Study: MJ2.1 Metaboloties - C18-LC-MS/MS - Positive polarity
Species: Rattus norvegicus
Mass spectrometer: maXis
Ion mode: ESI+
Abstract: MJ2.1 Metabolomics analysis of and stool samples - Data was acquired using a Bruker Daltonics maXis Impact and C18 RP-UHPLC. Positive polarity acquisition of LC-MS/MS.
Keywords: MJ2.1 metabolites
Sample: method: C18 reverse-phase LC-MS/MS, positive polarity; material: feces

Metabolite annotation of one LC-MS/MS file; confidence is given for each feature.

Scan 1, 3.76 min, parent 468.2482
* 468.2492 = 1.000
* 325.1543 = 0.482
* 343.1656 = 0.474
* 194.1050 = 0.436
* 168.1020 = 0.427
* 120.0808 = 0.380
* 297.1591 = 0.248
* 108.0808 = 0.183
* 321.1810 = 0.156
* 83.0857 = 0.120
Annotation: Tentative composition C26H34N3O5+. (p = 0.77).
Peak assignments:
m/z 468.2492 C26H34N3O5+ (precursor)
m/z 343.1656 C19H23N2O4+
m/z 325.1543 C19H21N2O3+
m/z 321.1810 C17H25N2O4+
m/z 297.1591 C18H21N2O2+
m/z 194.1050 C10H14N2O2+•
m/z 168.1020 C9H14NO2+
m/z 120.0808 C8H10N+
m/z 108.0808 C7H10N+
m/z 83.0857 C6H11+

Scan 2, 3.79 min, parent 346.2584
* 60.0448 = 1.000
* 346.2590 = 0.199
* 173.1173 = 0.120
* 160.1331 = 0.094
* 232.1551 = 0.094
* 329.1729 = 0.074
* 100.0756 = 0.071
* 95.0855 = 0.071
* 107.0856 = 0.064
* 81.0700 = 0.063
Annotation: Composition C18H36NO5+; not identified further. (p = 0.94).
Peak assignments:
m/z 346.2590 C18H36NO5+ (precursor)
m/z 232.1551 C11H22NO4+
m/z 173.1173 C9H17O3+
m/z 160.1331 C8H18NO2+
m/z 107.0856 C8H11+
m/z 100.0756 C5H10NO+
m/z 95.0855 C7H11+
m/z 81.0700 C6H9+
m/z 60.0448 C2H6NO+

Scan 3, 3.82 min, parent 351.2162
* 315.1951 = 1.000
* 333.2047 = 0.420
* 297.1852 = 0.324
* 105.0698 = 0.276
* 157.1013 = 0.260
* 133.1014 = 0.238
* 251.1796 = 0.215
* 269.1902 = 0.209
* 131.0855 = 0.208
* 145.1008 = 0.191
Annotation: Likely formula C20H30O5 ([M+H]+, ion C20H31O5+). (p = 0.89).
Peak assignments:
m/z 333.2047 C20H29O4+ loss of H2O
m/z 315.1951 C20H27O3+ loss of 2 H2O
m/z 297.1852 C20H25O2+ loss of 3 H2O
m/z 269.1902 C19H25O+ loss of CH6O4
m/z 251.1796 C19H23+
m/z 157.1013 C12H13+
m/z 145.1008 C11H13+
m/z 133.1014 C10H13+
m/z 131.0855 C10H11+
m/z 105.0698 C8H9+

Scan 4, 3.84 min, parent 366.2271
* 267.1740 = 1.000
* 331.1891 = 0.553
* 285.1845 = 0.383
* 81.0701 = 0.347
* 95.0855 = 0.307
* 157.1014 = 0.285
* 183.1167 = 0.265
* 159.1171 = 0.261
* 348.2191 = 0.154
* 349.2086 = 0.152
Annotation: Composition C20H32NO5+; not identified further. (p = 0.99).
Peak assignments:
m/z 331.1891 C20H27O4+ loss of H2O + NH3
m/z 285.1845 C19H25O2+ loss of CH7NO3
m/z 267.1740 C19H23O+ loss of CH9NO4
m/z 183.1167 C14H15+
m/z 159.1171 C12H15+
m/z 157.1014 C12H13+
m/z 95.0855 C7H11+
m/z 81.0701 C6H9+

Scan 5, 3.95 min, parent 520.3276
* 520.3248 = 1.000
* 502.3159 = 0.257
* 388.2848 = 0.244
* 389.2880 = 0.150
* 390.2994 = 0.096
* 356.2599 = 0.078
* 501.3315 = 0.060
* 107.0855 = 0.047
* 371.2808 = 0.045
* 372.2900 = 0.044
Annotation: Tentative composition C29H46NO7+. (p = 0.60).
Peak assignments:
m/z 520.3248 C29H46NO7+ (precursor)
m/z 502.3159 C29H44NO6+ loss of H2O
m/z 390.2994 C24H40NO3+
m/z 389.2880 C21H41O6+
m/z 388.2848 C24H38NO3+
m/z 372.2900 C24H38NO2+
m/z 371.2808 C21H39O5+
m/z 356.2599 C23H34NO2+
m/z 107.0855 C8H11+

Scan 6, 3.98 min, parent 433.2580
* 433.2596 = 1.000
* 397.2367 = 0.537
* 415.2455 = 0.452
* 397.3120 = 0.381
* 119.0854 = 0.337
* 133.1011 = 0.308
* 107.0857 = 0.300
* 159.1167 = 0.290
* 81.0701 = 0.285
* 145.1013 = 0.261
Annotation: Composition C25H37O6+; not identified further. (p = 0.97).
Peak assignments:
m/z 433.2596 C25H37O6+ (precursor)
m/z 397.2367 C25H33O4+ loss of 2 H2O
m/z 159.1167 C12H15+
m/z 145.1013 C11H13+
m/z 133.1011 C10H13+
m/z 119.0854 C9H11+
m/z 107.0857 C8H11+
m/z 81.0701 C6H9+

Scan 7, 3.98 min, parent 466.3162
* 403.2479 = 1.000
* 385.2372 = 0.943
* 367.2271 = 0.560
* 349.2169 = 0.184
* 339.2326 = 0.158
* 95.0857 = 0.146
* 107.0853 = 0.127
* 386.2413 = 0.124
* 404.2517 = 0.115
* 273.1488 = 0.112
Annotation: Likely formula C26H40O6 ([M+NH4]+, ion C26H44NO6+). (p = 0.91).
Peak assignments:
m/z 403.2479 C24H35O5+ loss of C2H9NO
m/z 385.2372 C24H33O4+ loss of C2H11NO2
m/z 367.2271 C24H31O3+ loss of C2H13NO3
m/z 349.2169 C24H29O2+
m/z 339.2326 C23H31O2+
m/z 107.0853 C8H11+
m/z 95.0857 C7H11+

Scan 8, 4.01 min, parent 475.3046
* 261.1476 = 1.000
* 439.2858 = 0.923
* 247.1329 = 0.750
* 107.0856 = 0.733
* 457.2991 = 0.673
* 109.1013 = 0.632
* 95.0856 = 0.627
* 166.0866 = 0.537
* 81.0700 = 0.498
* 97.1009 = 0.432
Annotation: Composition C28H43O6+; not identified further. (p = 0.93).
Peak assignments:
m/z 439.2858 C28H39O4+ loss of 2 H2O
m/z 261.1476 C16H21O3+
m/z 247.1329 C15H19O3+
m/z 109.1013 C8H13+
m/z 107.0856 C8H11+
m/z 97.1009 C7H13+
m/z 95.0856 C7H11+
m/z 81.0700 C6H9+

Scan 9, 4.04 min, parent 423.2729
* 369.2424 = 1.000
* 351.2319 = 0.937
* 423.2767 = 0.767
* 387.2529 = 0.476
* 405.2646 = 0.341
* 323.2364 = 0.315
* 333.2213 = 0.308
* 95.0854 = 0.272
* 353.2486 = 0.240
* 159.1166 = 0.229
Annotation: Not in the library, but it fragments like 3-alpha-7-beta-12-keto (CC(CCC(=O)O)C1CCC2C3C(O)CC4CC(O)CCC4(C)C3CC(=O)C12C) offset by +15.9949 = +O. Likely C24H38O6, observed as [M+H]+. The link is tentative.
Peak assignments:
m/z 423.2767 C24H39O6+ (precursor)
m/z 405.2646 C24H37O5+ loss of H2O
m/z 387.2529 C24H35O4+ loss of 2 H2O
m/z 369.2424 C24H33O3+ loss of 3 H2O
m/z 351.2319 C24H31O2+ loss of H8O4
m/z 333.2213 C24H29O+ loss of H10O5
m/z 323.2364 C23H31O+
m/z 159.1166 C12H15+
m/z 95.0854 C7H11+

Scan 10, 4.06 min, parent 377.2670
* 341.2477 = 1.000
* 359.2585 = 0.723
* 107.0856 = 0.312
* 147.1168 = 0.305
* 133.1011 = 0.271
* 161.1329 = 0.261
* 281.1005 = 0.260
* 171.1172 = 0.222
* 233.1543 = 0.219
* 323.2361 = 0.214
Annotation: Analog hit: Digitoxigenin | CC12CCC(O)CC1CCC1C2CCC2(C)C(C3=CC(=O)OC3)CCC12O | [M+H]+ | delta +2.0157 | +H2. That gives C23H36O4 ([M+H]+). The link is tentative.
Peak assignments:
m/z 359.2585 C23H35O3+ loss of H2O
m/z 341.2477 C23H33O2+ loss of 2 H2O
m/z 323.2361 C23H31O+ loss of 3 H2O
m/z 233.1543 C15H21O2+
m/z 171.1172 C13H15+
m/z 161.1329 C12H17+
m/z 147.1168 C11H15+
m/z 133.1011 C10H13+
m/z 107.0856 C8H11+

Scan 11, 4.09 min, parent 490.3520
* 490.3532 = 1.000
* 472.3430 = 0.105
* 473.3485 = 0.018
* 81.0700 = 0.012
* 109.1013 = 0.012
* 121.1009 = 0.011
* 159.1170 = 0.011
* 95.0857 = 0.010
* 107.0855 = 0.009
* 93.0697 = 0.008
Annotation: Composition C29H48NO5+; not identified further. (p = 0.99).
Peak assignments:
m/z 490.3532 C29H48NO5+ (precursor)
m/z 472.3430 C29H46NO4+ loss of H2O
m/z 159.1170 C12H15+
m/z 121.1009 C9H13+
m/z 109.1013 C8H13+
m/z 107.0855 C8H11+
m/z 95.0857 C7H11+
m/z 93.0697 C7H9+
m/z 81.0700 C6H9+

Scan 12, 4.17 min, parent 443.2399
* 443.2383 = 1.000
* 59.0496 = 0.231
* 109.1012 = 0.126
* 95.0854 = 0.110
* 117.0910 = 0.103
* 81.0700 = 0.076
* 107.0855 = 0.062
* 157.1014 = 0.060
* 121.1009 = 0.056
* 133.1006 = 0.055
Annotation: Likely formula C24H36O6 ([M+Na]+, ion C24H36NaO6+). (p = 0.95).
Peak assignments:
m/z 443.2383 C24H36NaO6+ (precursor)
m/z 157.1014 C12H13+
m/z 133.1006 C10H13+
m/z 121.1009 C9H13+
m/z 117.0910 C6H13O2+
m/z 109.1012 C8H13+
m/z 107.0855 C8H11+
m/z 95.0854 C7H11+
m/z 81.0700 C6H9+
m/z 59.0496 C3H7O+

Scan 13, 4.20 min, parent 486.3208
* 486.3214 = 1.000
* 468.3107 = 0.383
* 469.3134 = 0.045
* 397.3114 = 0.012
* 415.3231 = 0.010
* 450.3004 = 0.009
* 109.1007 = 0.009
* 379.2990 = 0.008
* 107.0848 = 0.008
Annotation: Tentative composition C29H44NO5+. (p = 0.65).
Peak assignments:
m/z 486.3214 C29H44NO5+ (precursor)
m/z 468.3107 C29H42NO4+ loss of H2O

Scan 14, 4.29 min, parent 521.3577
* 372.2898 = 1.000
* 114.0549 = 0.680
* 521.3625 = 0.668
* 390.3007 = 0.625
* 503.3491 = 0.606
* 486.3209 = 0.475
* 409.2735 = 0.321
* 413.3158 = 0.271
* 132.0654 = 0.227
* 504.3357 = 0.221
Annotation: Unassigned.

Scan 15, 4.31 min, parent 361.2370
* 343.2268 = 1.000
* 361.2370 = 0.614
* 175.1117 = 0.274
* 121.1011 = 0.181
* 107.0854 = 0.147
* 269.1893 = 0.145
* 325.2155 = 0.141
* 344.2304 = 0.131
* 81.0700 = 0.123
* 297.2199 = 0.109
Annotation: Likely formula C22H32O4 ([M+H]+, ion C22H33O4+). Likely class: Steroids and steroid derivatives. (p = 0.94).
Chance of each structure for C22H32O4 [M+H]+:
9alpha-hydroxy-3-oxo-23,24-bisnorchol-4-en-22-oate, CC(C(=O)O)C1CCC2C3CCC4=CC(=O)CCC4(C)C3(O)CCC12C, p=0.06
CC(C(=O)O)C1CCC2C3CCC4CC5CCC4(C)C3(O5)C(=O)CC12C, p=0.04
CC(C(=O)O)C1CCC2C3=CC(=O)C4CC(O)CCC4(C)C3CCC21C (in silico), p=0.03
not listed, p=0.87
Peak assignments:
m/z 361.2370 C22H33O4+ (precursor)
m/z 343.2268 C22H31O3+ loss of H2O
m/z 325.2155 C22H29O2+ loss of 2 H2O
m/z 297.2199 C21H29O+ loss of CH2O2 + H2O
m/z 269.1893 C19H25O+ loss of C3H8O3
m/z 175.1117 C12H15O+
m/z 121.1011 C9H13+
m/z 107.0854 C8H11+
m/z 81.0700 C6H9+

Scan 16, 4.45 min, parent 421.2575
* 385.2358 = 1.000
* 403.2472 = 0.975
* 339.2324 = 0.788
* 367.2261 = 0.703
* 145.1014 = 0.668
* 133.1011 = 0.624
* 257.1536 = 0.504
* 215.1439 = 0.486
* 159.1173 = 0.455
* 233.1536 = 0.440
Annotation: Level 3: related to the [M+H]+ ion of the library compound, CC(CCC(=O)O)C1CCC2C3C(=O)C(O)C4CC(O)CCC4(C)C3CCC12C, with +O -H2 (+13.9793 Da). So [M+H]+ of C24H36O6. The formula is firmer than the structure.
Peak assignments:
m/z 403.2472 C24H35O5+ loss of H2O
m/z 385.2358 C24H33O4+ loss of 2 H2O
m/z 367.2261 C24H31O3+ loss of 3 H2O
m/z 339.2324 C23H31O2+ loss of CH6O4
m/z 215.1439 C15H19O+
m/z 159.1173 C12H15+
m/z 145.1014 C11H13+
m/z 133.1011 C10H13+

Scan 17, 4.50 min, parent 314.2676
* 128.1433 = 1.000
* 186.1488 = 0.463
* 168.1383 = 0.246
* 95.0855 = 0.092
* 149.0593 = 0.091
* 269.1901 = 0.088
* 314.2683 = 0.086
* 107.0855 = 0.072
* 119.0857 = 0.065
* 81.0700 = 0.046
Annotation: Composition C18H36NO3+; not identified further. (p = 0.99).
Peak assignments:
m/z 314.2683 C18H36NO3+ (precursor)
m/z 186.1488 C10H20NO2+
m/z 168.1383 C10H18NO+
m/z 128.1433 C8H18N+
m/z 119.0857 C9H11+
m/z 107.0855 C8H11+
m/z 95.0855 C7H11+
m/z 81.0700 C6H9+

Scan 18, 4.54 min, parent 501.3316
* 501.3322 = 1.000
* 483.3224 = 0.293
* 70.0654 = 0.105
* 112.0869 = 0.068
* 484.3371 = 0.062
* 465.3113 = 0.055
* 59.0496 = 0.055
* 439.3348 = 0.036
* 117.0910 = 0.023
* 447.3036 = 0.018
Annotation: Composition C29H45N2O5+; not identified further. (p = 0.98).
Peak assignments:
m/z 501.3322 C29H45N2O5+ (precursor)
m/z 483.3224 C29H43N2O4+ loss of H2O
m/z 465.3113 C29H41N2O3+ loss of 2 H2O
m/z 117.0910 C6H13O2+
m/z 70.0654 C4H8N+
m/z 59.0496 C3H7O+

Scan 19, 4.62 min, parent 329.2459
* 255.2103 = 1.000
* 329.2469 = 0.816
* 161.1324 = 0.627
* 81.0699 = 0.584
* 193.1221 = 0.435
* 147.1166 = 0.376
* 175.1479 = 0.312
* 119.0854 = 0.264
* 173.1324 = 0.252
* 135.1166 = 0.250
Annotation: Composition C22H33O2+; not identified further. Likely class: Steroids and steroid derivatives. (p = 1.00).
Peak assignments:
m/z 329.2469 C22H33O2+ (precursor)
m/z 255.2103 C19H27+ loss of C3H6O2
m/z 193.1221 C12H17O2+
m/z 175.1479 C13H19+
m/z 173.1324 C13H17+
m/z 161.1324 C12H17+
m/z 147.1166 C11H15+
m/z 135.1166 C10H15+
m/z 119.0854 C9H11+
m/z 81.0699 C6H9+

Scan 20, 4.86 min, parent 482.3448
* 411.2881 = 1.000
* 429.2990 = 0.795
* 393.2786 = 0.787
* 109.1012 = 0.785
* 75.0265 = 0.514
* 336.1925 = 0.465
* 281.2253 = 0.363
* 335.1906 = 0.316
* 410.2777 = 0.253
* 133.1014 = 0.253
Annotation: Likely formula C27H44O6 ([M+NH4]+, ion C27H48NO6+). Likely class: Steroids and steroid derivatives. (p = 0.97).
Chance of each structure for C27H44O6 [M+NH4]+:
CC(CC=CC(CO)C(=O)O)C1CCC2C3C(O)CC4CC(O)CCC4(C)C3CC(O)C12C, p=0.11
not listed, p=0.89
Peak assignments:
m/z 429.2990 C27H41O4+ loss of 2 H2O + NH3
m/z 411.2881 C27H39O3+ loss of H9NO3
m/z 393.2786 C27H37O2+ loss of H11NO4
m/z 336.1925 C19H28O5+•
m/z 133.1014 C10H13+
m/z 109.1012 C8H13+

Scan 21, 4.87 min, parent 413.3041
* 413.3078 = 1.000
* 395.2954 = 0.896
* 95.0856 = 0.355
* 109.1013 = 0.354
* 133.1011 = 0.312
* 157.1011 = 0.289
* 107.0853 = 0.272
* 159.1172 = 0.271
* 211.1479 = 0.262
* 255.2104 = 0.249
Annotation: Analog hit: 9-acetyl-17-hydroxy-10,14-dimethyl-20-oxahexacyclo[11.9.0.0<2,10>.0<4,9>.0<14, 19>.0<19,21>]docosane | CC(=O)C12CCCCC1CC1C3CC4OC45CC(O)CCC5(C)C3CCC12C | [M+H-H2O]+ | delta +44.0262 | +C2H4O. Ion formula C27H41O3+. The link is tentative.
Peak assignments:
m/z 413.3078 C27H41O3+ (precursor)
m/z 395.2954 C27H39O2+ loss of H2O
m/z 211.1479 C16H19+
m/z 159.1172 C12H15+
m/z 157.1011 C12H13+
m/z 133.1011 C10H13+
m/z 109.1013 C8H13+
m/z 107.0853 C8H11+
m/z 95.0856 C7H11+

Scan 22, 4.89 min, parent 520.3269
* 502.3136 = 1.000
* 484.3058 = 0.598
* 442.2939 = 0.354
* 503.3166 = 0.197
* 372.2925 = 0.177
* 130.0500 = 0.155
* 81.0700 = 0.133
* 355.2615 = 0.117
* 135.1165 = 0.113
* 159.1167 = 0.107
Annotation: Tentative composition C29H46NO7+. (p = 0.59).
Chance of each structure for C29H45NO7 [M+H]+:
COC(=O)CCC(C)C1CCC2C3C(=NO)CC4CC(OC(C)=O)CCC4(C)C3CC(OC(C)=O)C12C, p=0.07
CC(CCC(=O)O)C1CCC2C3C(=O)CC4CC(NC(CCC(=O)O)C(=O)O)CCC4(C)C3CCC12C (in silico), p=0.06
not listed, p=0.87
Peak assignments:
m/z 502.3136 C29H44NO6+ loss of H2O
m/z 484.3058 C29H42NO5+ loss of 2 H2O
m/z 442.2939 C27H40NO4+ loss of C2H6O3
m/z 355.2615 C24H35O2+
m/z 159.1167 C12H15+
m/z 135.1165 C10H15+
m/z 130.0500 C5H8NO3+
m/z 81.0700 C6H9+

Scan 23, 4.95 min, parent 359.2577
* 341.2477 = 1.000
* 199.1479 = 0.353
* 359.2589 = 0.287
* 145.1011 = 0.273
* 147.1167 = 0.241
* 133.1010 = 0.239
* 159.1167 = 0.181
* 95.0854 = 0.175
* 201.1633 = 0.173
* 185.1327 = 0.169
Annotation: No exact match. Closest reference: Muricholic acid, CC(CCC(=O)O)C1CCC2C3C(O)C(O)C4CC(O)CCC4(C)C3CCC12C ([M+H-2H2O]+ 373.2737), shifted by -14.0157 (-CH2). Ion formula C23H35O3+. The scaffold is a hypothesis.
Peak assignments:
m/z 359.2589 C23H35O3+ (precursor)
m/z 341.2477 C23H33O2+ loss of H2O
m/z 201.1633 C15H21+
m/z 199.1479 C15H19+
m/z 185.1327 C14H17+
m/z 159.1167 C12H15+
m/z 147.1167 C11H15+
m/z 145.1011 C11H13+
m/z 133.1010 C10H13+
m/z 95.0854 C7H11+

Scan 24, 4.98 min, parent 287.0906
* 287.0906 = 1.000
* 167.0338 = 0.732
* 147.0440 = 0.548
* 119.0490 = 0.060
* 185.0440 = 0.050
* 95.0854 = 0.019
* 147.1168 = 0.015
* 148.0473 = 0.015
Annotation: Composition C16H15O5+; not identified further. Likely class: Flavonoids. (p = 1.00).
Peak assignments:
m/z 287.0906 C16H15O5+ (precursor)
m/z 185.0440 C8H9O5+
m/z 167.0338 C8H7O4+
m/z 147.0440 C9H7O2+
m/z 119.0490 C8H7O+

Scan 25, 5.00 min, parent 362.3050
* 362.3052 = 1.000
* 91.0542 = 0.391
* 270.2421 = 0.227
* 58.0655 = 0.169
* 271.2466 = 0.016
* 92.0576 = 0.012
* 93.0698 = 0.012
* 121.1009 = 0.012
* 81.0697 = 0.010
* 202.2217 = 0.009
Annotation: Composition C23H40NO2+; not identified further. Likely class: Benzene and substituted derivatives. (p = 1.00).
Peak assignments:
m/z 362.3052 C23H40NO2+ (precursor)
m/z 270.2421 C16H32NO2+ loss of C7H8
m/z 91.0542 C7H7+
m/z 58.0655 C3H8N+

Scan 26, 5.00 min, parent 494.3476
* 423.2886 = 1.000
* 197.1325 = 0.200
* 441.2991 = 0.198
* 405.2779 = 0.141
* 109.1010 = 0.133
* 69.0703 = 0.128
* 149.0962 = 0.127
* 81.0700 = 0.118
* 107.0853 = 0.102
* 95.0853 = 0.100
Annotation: Likely formula C28H44O6 ([M+NH4]+, ion C28H48NO6+). (p = 0.93).
Peak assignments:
m/z 441.2991 C28H41O4+ loss of 2 H2O + NH3
m/z 423.2886 C28H39O3+ loss of H9NO3
m/z 405.2779 C28H37O2+ loss of H11NO4
m/z 197.1325 C15H17+
m/z 149.0962 C10H13O+
m/z 109.1010 C8H13+
m/z 107.0853 C8H11+
m/z 95.0853 C7H11+
m/z 81.0700 C6H9+
m/z 69.0703 C5H9+

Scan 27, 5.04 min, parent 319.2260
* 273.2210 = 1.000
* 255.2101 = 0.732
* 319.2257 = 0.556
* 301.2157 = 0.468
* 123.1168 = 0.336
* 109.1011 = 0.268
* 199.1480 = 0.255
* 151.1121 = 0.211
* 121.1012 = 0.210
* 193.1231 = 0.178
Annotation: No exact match. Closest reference: 7-hydroxy-1,4a-dimethyl-9-oxo-7-propan-2-yl-2,3,4,4b,5,6,10,10a-octahydrophenanthrene-1-carboxylic acid, CC(C)C1(O)C=C2C(=O)CC3C(C)(C(=O)O)CCCC3(C)C2CC1 ([M+H-H2O]+ 317.2111), shifted by +2.0157 (+H2). That gives C20H31O3+. Treat the relationship as a lead only.
Peak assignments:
m/z 319.2257 C20H31O3+ (precursor)
m/z 301.2157 C20H29O2+ loss of H2O
m/z 273.2210 C19H29O+ loss of CH2O2
m/z 255.2101 C19H27+ loss of CH2O2 + H2O
m/z 199.1480 C15H19+
m/z 151.1121 C10H15O+
m/z 123.1168 C9H15+
m/z 121.1012 C9H13+
m/z 109.1011 C8H13+

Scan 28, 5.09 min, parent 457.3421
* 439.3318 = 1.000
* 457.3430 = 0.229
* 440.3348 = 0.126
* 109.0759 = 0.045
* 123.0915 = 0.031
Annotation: Likely formula C28H44N2O3 ([M+H]+, ion C28H45N2O3+). (p = 0.91).
Peak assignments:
m/z 457.3430 C28H45N2O3+ (precursor)
m/z 439.3318 C28H43N2O2+ loss of H2O
m/z 109.0759 C6H9N2+

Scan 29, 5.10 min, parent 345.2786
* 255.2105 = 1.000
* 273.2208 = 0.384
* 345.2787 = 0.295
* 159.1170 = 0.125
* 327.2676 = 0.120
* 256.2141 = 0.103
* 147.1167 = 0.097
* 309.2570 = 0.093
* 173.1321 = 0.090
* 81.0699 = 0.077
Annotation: Composition C23H37O2+; not identified further. Likely class: Steroids and steroid derivatives. (p = 0.99).
Peak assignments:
m/z 345.2787 C23H37O2+ (precursor)
m/z 327.2676 C23H35O+ loss of H2O
m/z 309.2570 C23H33+ loss of 2 H2O
m/z 273.2208 C19H29O+ loss of C4H8O
m/z 255.2105 C19H27+ loss of C4H10O2
m/z 173.1321 C13H17+
m/z 159.1170 C12H15+
m/z 147.1167 C11H15+
m/z 81.0699 C6H9+

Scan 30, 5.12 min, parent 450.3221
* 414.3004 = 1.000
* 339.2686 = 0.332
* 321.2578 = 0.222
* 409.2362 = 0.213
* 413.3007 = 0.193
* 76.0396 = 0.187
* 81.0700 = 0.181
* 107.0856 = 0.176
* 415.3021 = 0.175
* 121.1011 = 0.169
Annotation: Glycoursodeoxycholic acid, CC(CCC(=O)NCC(=O)O)C1CCC2C3C(O)CC4CC(O)CCC4(C)C3CCC12C or a close isomer (C26H43NO5, [M+H]+). Likely class: Steroids and steroid derivatives. (p = 0.93).
Chance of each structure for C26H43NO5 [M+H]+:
glycodeoxycholic acid, CC(CCC(=O)NCC(=O)O)C1CCC2C3CCC4CC(O)CCC4(C)C3CC(O)C12C, p=0.30
Glycoursodeoxycholic acid, CC(CCC(=O)NCC(=O)O)C1CCC2C3C(O)CC4CC(O)CCC4(C)C3CCC12C, p=0.11
not listed, p=0.59
Peak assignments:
m/z 414.3004 C26H40NO3+ loss of 2 H2O
m/z 339.2686 C24H35O+
m/z 321.2578 C24H33+
m/z 121.1011 C9H13+
m/z 107.0856 C8H11+
m/z 81.0700 C6H9+
m/z 76.0396 C2H6NO2+
